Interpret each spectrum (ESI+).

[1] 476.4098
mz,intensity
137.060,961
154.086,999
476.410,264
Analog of N-Docosanoyltyramine (CCCCCCCCCCCCCCCCCCCCCC(=O)NCCc1ccc(O)cc1); mass difference +15.9949, +O. So [M+H]+ of C30H53NO3. Most simply an extra oxygen (hydroxylated or oxidized form), position undetermined. The scaffold is a hypothesis. Retention 7.7 min.
Peak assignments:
  476.410 = precursor
  154.086 = C8H12NO2+
  137.060 = C8H9O2+

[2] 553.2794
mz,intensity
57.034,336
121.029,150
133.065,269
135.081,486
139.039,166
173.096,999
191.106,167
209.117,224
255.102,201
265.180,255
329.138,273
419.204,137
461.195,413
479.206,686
Level 4: C32H41O8+. Retention 7.3 min.
Peak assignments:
  479.206 = C28H31O7+ (C4H10O lost)
  329.138 = C19H21O5+
  265.180 = C16H25O3+
  255.102 = C16H15O3+
  209.117 = C12H17O3+
  191.106 = C12H15O2+
  173.096 = C12H13O+
  139.039 = C7H7O3+
  135.081 = C9H11O+
  133.065 = C9H9O+
  121.029 = C7H5O2+
  57.034 = C3H5O+

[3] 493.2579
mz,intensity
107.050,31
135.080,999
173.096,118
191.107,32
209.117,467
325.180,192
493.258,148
C30H37O6+; most likely C30H36O6 as [M+H]+. No structure assigned. Likely class: Benzene and substituted derivatives. (p = 0.93). Retention 7.8 min.
Structure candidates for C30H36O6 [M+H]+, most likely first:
  C=C(C)c1ccc(OCC(O)COc2ccc(C(C)(C)c3ccc(OCC(O)CO)cc3)cc2)cc1 (in silico) (0.18)
  not listed (0.82)
Peak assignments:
  493.258 = precursor
  325.180 = C21H25O3+
  209.117 = C12H17O3+
  173.096 = C12H13O+
  135.080 = C9H11O+

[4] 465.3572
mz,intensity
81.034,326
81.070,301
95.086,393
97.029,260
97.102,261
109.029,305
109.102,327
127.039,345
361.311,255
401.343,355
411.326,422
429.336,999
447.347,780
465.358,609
Composition C28H49O5+; not identified further. (p = 0.99). Retention 7.1 min.
Peak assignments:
  465.358 = precursor
  447.347 = C28H47O4+ (H2O lost)
  429.336 = C28H45O3+ (2 H2O lost)
  411.326 = C28H43O2+ (3 H2O lost)
  401.343 = C27H45O2+ (CH2O2 + H2O lost)
  361.311 = C24H41O2+
  127.039 = C6H7O3+
  109.102 = C8H13+
  109.029 = C6H5O2+
  97.102 = C7H13+
  97.029 = C5H5O2+
  95.086 = C7H11+
  81.070 = C6H9+
  81.034 = C5H5O+

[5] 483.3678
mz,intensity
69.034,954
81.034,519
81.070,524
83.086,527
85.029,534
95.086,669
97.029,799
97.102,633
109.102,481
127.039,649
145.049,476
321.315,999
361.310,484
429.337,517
Composition C28H51O6+; not identified further. (p = 0.96). Retention 7.1 min.
Peak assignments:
  429.337 = C28H45O3+ (3 H2O lost)
  361.310 = C24H41O2+
  321.315 = C22H41O+
  145.049 = C6H9O4+
  127.039 = C6H7O3+
  109.102 = C8H13+
  97.102 = C7H13+
  97.029 = C5H5O2+
  95.086 = C7H11+
  85.029 = C4H5O2+
  83.086 = C6H11+
  81.070 = C6H9+
  81.034 = C5H5O+
  69.034 = C4H5O+

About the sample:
Sample origin: Rhus copallinum
Acquired on: Orbitrap Fusion
Material: leaf
Setting: botanical garden, adult live plants
Dataset: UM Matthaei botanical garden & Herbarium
